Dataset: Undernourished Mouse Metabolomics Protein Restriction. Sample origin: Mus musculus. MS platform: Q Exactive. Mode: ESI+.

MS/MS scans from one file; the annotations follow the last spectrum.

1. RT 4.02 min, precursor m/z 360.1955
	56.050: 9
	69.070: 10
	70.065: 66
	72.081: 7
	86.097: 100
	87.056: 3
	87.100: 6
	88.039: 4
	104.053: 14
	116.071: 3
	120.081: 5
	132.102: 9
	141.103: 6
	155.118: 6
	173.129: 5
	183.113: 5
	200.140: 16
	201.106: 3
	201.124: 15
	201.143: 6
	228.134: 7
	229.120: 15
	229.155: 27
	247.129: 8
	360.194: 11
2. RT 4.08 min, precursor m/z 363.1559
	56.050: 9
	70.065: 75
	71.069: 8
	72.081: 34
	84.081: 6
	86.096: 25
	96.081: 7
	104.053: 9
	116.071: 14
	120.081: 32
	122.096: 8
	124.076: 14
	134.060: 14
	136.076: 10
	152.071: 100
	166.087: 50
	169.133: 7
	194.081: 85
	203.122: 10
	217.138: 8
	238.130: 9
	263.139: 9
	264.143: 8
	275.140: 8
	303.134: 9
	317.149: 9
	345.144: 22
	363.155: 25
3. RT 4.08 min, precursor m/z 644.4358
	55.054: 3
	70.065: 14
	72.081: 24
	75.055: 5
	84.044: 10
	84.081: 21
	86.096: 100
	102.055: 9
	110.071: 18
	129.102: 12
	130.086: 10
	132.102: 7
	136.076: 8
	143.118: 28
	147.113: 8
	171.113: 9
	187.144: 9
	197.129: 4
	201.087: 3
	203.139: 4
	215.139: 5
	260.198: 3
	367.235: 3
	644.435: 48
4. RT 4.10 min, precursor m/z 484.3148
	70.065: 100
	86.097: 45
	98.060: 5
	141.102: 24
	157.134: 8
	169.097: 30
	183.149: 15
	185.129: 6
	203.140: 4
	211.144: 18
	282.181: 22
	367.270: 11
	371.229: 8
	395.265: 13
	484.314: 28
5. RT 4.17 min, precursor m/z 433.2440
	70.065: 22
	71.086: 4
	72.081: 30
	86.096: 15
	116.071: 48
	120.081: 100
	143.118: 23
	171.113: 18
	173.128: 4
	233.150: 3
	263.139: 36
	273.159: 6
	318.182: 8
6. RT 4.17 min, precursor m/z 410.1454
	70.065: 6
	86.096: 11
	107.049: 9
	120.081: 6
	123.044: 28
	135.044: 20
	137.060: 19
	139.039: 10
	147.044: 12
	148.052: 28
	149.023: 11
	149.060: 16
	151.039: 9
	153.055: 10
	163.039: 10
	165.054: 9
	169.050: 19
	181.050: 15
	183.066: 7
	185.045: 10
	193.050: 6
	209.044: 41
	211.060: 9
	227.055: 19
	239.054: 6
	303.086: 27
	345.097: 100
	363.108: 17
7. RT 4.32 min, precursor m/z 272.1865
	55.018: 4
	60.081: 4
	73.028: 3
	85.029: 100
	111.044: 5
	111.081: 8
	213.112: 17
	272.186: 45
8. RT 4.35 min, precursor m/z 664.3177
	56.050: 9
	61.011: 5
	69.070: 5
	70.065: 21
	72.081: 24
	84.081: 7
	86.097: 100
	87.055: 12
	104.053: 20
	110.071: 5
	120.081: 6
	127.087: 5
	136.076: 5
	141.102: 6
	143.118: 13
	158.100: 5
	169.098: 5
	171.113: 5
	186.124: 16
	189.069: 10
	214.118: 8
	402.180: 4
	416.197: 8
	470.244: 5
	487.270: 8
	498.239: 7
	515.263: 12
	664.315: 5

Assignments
1 (360.1955): Ion C16H30N3O4S+, likely [M+H]+ of C16H29N3O4S; structure open.
Assigned peaks: 56.050 C3H6N+; 69.070 C5H9+; 70.065 C4H8N+; 72.081 C4H10N+; 86.097 C5H12N+; 88.039 C3H6NO2+; 104.053 C4H10NS+; 120.081 C8H10N+; 132.102 C6H14NO2+; 141.103 C7H13N2O+; 155.118 C8H15N2O+; 173.129 C8H17N2O2+; 183.113 C9H15N2O2+; 200.140 C9H18N3O2+; 201.124 C9H17N2O3+; 228.134 C10H18N3O3+; 229.155 C11H21N2O3+; 360.194 precursor
Possible structures for C16H29N3O4S [M+H]+ (probability): Met-Ile-Pro, CCC(C)C(NC(=O)C(N)CCSC)C(=O)N1CCCC1C(=O)O: 0.22; other: 0.78
2 (363.1559): Ion C18H23N2O6+, likely [M+H]+ of C18H22N2O6; structure open.
Assigned peaks: 56.050 C3H6N+; 70.065 C4H8N+; 72.081 C4H10N+; 84.081 C5H10N+; 86.096 C5H12N+; 96.081 C6H10N+; 116.071 C5H10NO2+; 120.081 C8H10N+; 122.096 C8H12N+; 124.076 C7H10NO+; 134.060 C8H8NO+; 136.076 C8H10NO+; 152.071 C8H10NO2+; 166.087 C9H12NO2+; 169.133 C9H17N2O+; 194.081 C10H12NO3+; 263.139 C14H19N2O3+; 275.140 C15H19N2O3+; 303.134 C16H19N2O4+; 317.149 C17H21N2O4+; 345.144 C18H21N2O5+; 363.155 precursor
3 (644.4358): Ion C30H58N7O8+, likely [M+H]+ of C30H57N7O8; structure open. Class: Carboxylic acids and derivatives.
Assigned peaks: 70.065 C4H8N+; 72.081 C4H10N+; 75.055 C2H7N2O+; 84.044 C4H6NO+; 84.081 C5H10N+; 86.096 C5H12N+; 102.055 C4H8NO2+; 110.071 C5H8N3+; 129.102 C6H13N2O+; 130.086 C6H12NO2+; 132.102 C6H14NO2+; 136.076 C8H10NO+; 143.118 C7H15N2O+; 147.113 C6H15N2O2+; 171.113 C8H15N2O2+; 187.144 C9H19N2O2+; 197.129 C10H17N2O2+; 203.139 C9H19N2O3+; 215.139 C10H19N2O3+; 644.435 precursor
4 (484.3148): Ion C23H42N5O6+, likely [M+H]+ of C23H41N5O6; structure open. Class: Polypeptides.
Assigned peaks: 70.065 C4H8N+; 86.097 C5H12N+; 98.060 C5H8NO+; 141.102 C7H13N2O+; 157.134 C8H17N2O+; 169.097 C8H13N2O2+; 183.149 C10H19N2O+; 185.129 C9H17N2O2+; 203.140 C9H19N2O3+; 211.144 C11H19N2O2+; 282.181 C14H24N3O3+; 367.270 C19H35N4O3+; 371.229 C17H31N4O5+; 395.265 C20H35N4O4+; 484.314 precursor
Possible structures for C23H41N5O6 [M+H]+ (probability): CCC(C)C(N)C(=O)N1CCCC1C(=O)NC(C)C(=O)NC(C(=O)NC(C)C(=O)O)C(C)CC (in silico): 0.09; CCC(C)C(NC(=O)C(C)NC(=O)C1CCCN1C(=O)C(N)CC(C)C)C(=O)NC(C)C(=O)O (in silico): 0.03; other: 0.88
5 (433.2440): Ion C22H33N4O5+, likely [M+H]+ of C22H32N4O5; structure open. Class: Polypeptides.
Assigned peaks: 70.065 C4H8N+; 71.086 C5H11+; 72.081 C4H10N+; 86.096 C5H12N+; 116.071 C5H10NO2+; 120.081 C8H10N+; 143.118 C7H15N2O+; 171.113 C8H15N2O2+; 263.139 C14H19N2O3+; 273.159 C16H21N2O2+; 318.182 C17H24N3O3+
Possible structures for C22H32N4O5 [M+H]+ (probability): CC(N)C(=O)NC(C(=O)NC(Cc1ccccc1)C(=O)N1CCCC1C(=O)O)C(C)C (in silico): 0.14; other: 0.86
6 (410.1454): The ion is C19H24NO9+.
Assigned peaks: 107.049 C7H7O+; 123.044 C7H7O2+; 135.044 C8H7O2+; 137.060 C8H9O2+; 139.039 C7H7O3+; 147.044 C9H7O2+; 148.052 C9H8O2+•; 149.023 C8H5O3+; 149.060 C9H9O2+; 151.039 C8H7O3+; 153.055 C8H9O3+; 163.039 C9H7O3+; 165.054 C9H9O3+; 169.050 C8H9O4+; 181.050 C9H9O4+; 183.066 C9H11O4+; 185.045 C8H9O5+; 193.050 C10H9O4+; 209.044 C10H9O5+; 211.060 C10H11O5+; 227.055 C10H11O6+; 239.054 C11H11O6+; 303.086 C16H15O6+; 345.097 C18H17O7+; 363.108 C18H19O8+
7 (272.1865): Fragments are those of a acylcarnitine. Mass fits CAR 7:1, C14H25NO4, as [M+H]+. The chain is known only by its carbons and double bonds.
Assigned peaks: 60.081 C3H10N+; 85.029 C4H5O2+; 111.044 C6H7O2+; 111.081 C7H11O+; 213.112 C11H17O4+; 272.186 precursor
8 (664.3177): Ion C27H50N7O8S2+, likely [M+H]+ of C27H49N7O8S2; structure open. Class: Carboxylic acids and derivatives.
Assigned peaks: 56.050 C3H6N+; 61.011 C2H5S+; 69.070 C5H9+; 70.065 C4H8N+; 72.081 C4H10N+; 84.081 C5H10N+; 86.097 C5H12N+; 87.055 C3H7N2O+; 104.053 C4H10NS+; 110.071 C5H8N3+; 120.081 C8H10N+; 127.087 C6H11N2O+; 136.076 C8H10NO+; 141.102 C7H13N2O+; 143.118 C7H15N2O+; 158.100 C8H16NS+; 169.098 C8H13N2O2+; 171.113 C8H15N2O2+; 186.124 C8H16N3O2+; 214.118 C9H16N3O3+; 402.180 C16H28N5O5S+; 416.197 C17H30N5O5S+; 470.244 C21H36N5O5S+; 498.239 C22H36N5O6S+; 664.315 precursor
Possible structures for C27H49N7O8S2 [M+H]+ (probability): CCC(C)C(NC(=O)CNC(=O)C(N)CCSC)C(=O)NC(CC(N)=O)C(=O)NC(C(=O)NC(CCSC)C(=O)O)C(C)C (in silico): 0.12; other: 0.88
